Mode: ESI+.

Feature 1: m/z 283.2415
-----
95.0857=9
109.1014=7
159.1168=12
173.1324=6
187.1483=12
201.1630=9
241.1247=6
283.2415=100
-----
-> Ion formula C21H31+; adduct and structure open. tR 4.5 min.

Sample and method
Organism: Homo sapiens
Acquired on: Q Exactive
Clinical group: sleep deprivation
Sampling clock time: 17:20
Method: C18 positive mode Q Exactive
Time: Visit2
Extract: methanol-water (4:1)
Material: blood plasma
Title: ONR Primary - Human-Plasma
Keywords: GNPS, metabolomics, sleep, humans
